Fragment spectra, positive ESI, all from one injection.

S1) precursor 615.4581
{319.2217: 100 (C18H32NaO3+), 301.2129: 27, 320.2269: 20, 302.2148: 5, 321.2307: 2}
What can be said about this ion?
Ion formula C36H64NaO6+; adduct and structure open. RT = 366 s

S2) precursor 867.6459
{416.3135: 100 (C26H42NO3+), 417.3170: 28, 341.2823: 15, 323.2714: 9, 434.3247: 7 (C26H44NO4+), 418.3206: 4, 342.2854: 4, 324.2750: 2}
What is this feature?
Ion formula C52H87N2O8+; adduct and structure open. Likely class: Steroids and steroid derivatives. RT = 345 s

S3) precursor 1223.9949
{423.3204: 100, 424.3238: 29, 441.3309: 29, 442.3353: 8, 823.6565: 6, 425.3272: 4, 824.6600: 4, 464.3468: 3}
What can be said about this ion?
Unassigned. RT = 481 s

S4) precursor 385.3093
{185.1338: 100 (C14H17+), 383.0987: 83, 349.2888: 82 (C26H37+ loss of 2 H2O), 367.2983: 77 (C26H39O+ loss of H2O), 295.2431: 55 (C22H31+ loss of C4H10O2), 239.1784: 54 (C18H23+), 213.1645: 54 (C16H21+), 147.1177: 53 (C11H15+), 187.1483: 50 (C14H19+), 173.1337: 48 (C13H17+)}
Best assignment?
Ion formula C26H41O2+; adduct and structure open. Likely class: Steroids and steroid derivatives. RT = 348 s

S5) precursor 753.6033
{359.2917: 100 (C24H39O2+), 319.2253: 28 (C20H31O3+), 360.3006: 28, 341.2835: 25 (C24H37O+), 181.1190: 22, 263.2018: 22 (C17H27O2+), 323.2698: 18 (C24H35+), 341.2061: 18, 177.1649: 17 (C13H21+), 209.1482: 16}
Best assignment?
Ion formula C48H81O6+; adduct and structure open. RT = 387 s

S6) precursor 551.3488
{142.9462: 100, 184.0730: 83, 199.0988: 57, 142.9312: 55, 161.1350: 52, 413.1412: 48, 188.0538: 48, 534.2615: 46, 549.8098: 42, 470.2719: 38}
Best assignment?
No annotation. RT = 391 s

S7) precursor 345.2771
{255.2104: 100 (C19H27+ loss of C4H10O2), 256.2125: 24, 173.1317: 24 (C13H17+), 159.1168: 17 (C12H15+), 147.1168: 15 (C11H15+), 161.1311: 12 (C12H17+), 273.2209: 10 (C19H29O+ loss of C4H8O), 187.1476: 9 (C14H19+), 199.1494: 9 (C15H19+), 145.0998: 8 (C11H13+)}
Which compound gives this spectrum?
Ion formula C23H37O2+; adduct and structure open. RT = 334 s.
Ranked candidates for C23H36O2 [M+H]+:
  CC(=O)C(C)C1CCC2C3CC=C4CC(O)CCC4(C)C3CCC12C, p=0.19
  other, p=0.81

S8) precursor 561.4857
{263.2346: 100 (C18H31O+), 245.2252: 86 (C18H29+), 133.0990: 64 (C10H13+), 95.0852: 60 (C7H11+), 175.1511: 52, 109.1007: 47 (C8H13+), 147.1154: 46 (C11H15+), 161.1315: 46 (C12H17+), 123.1163: 39 (C9H15+), 189.1621: 35 (C14H21+)}
Best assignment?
Ion formula C36H65O4+; adduct and structure open. Likely class: Fatty Acyls. RT = 435 s

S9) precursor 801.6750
{401.3396: 100 (C27H45O2+), 402.3426: 25, 184.0735: 21, 413.2637: 12 (C26H37O4+), 403.3452: 5, 383.3252: 3, 414.2661: 3, 365.3148: 3, 301.1452: 2}
Best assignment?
Ion formula C54H89O4+; adduct and structure open. RT = 483 s

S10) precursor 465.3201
{429.3000: 100 (C27H41O4+ loss of 2 H2O), 201.1640: 68 (C15H21+), 339.2679: 63 (C24H35O+), 215.1763: 53, 321.2534: 43 (C24H33+), 213.1661: 42, 161.1315: 41 (C12H17+), 147.1173: 40 (C11H15+), 337.2517: 37 (C24H33O+), 189.1635: 35 (C14H21+)}
Which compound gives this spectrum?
Ion formula probably C27H45O6+. RT = 357 s

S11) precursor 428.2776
{217.1593: 100 (C15H21O+), 199.1484: 79 (C15H19+), 353.2470: 70 (C24H33O2+ loss of C2H5NO2), 175.1121: 63 (C12H15O+), 161.0962: 51 (C11H13O+), 335.2361: 44 (C24H31O+ loss of C2H7NO3), 177.1282: 44 (C12H17O+), 428.2755: 42 (precursor), 173.0960: 38 (C12H13O+), 189.1266: 37 (C13H17O+)}
What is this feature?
Ion formula C26H38NO4+; adduct and structure open. RT = 322 s.
Ranked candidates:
  CC(CCC(=O)NCC(=O)O)C1CCC2C3C=CC4=CC(=O)CCC4(C)C3CCC12C as [M+H]+ (in silico), p=0.09
  CC(CCC(=O)NCC(=O)O)C1CCC2C3C(O)C(O)C4CC(=O)CCC4(C)C3CCC12C as [M+H-2H2O]+ (in silico), p=0.03
  other, p=0.88

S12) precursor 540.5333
{256.2613: 100 (C16H34NO+), 311.2932: 95 (C20H39O2+), 284.2924: 56 (C18H38NO+), 540.5312: 55 (precursor), 283.2608: 43 (C18H35O2+), 312.2925: 20, 257.2640: 14, 285.2899: 12, 274.2740: 11 (C16H36NO2+), 200.9509: 11}
Best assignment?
Ion formula C34H70NO3+; adduct and structure open. RT = 475 s

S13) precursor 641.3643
{465.3318: 100 (C29H46NaO3+), 641.3654: 72 (precursor), 466.3368: 30, 199.0184: 7, 465.2448: 7, 483.3484: 4, 331.1910: 4 (C20H27O4+), 506.3586: 4, 507.3654: 3, 467.3337: 3}
Best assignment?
Likely formula C35H54O9 ([M+Na]+, ion C35H54NaO9+). RT = 356 s.
Ranked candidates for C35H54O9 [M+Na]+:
  CC1(C)CCC2C(=O)CC3(C)C(=CCC4C5(C)CCC(OC6OC(C(=O)O)C(O)C(O)C6O)C(C)(CO)C5CCC43C)C2C1, p=0.46
  other, p=0.54

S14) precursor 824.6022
{414.2970: 100 (C26H40NO3+), 415.3016: 28, 432.3096: 20 (C26H42NO4+), 339.2657: 17 (C24H35O+), 321.2561: 8 (C24H33+), 158.0832: 5, 433.3028: 5, 416.3097: 4, 201.1655: 4 (C15H21+), 175.1477: 4}
Which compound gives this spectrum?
Ion formula C50H82NO8+; adduct and structure open. RT = 336 s

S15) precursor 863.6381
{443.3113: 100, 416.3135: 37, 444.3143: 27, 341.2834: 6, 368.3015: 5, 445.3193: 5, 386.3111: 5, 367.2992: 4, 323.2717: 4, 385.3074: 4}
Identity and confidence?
Ion formula C52H88NaO8+; adduct and structure open. Likely class: Steroids and steroid derivatives. RT = 346 s

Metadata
Source given for the study: animalia
MS platform: maXis
Preparation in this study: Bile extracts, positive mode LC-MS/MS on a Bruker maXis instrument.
Material: bile
Method: positive mode LC-MS/MS, maXis
Project: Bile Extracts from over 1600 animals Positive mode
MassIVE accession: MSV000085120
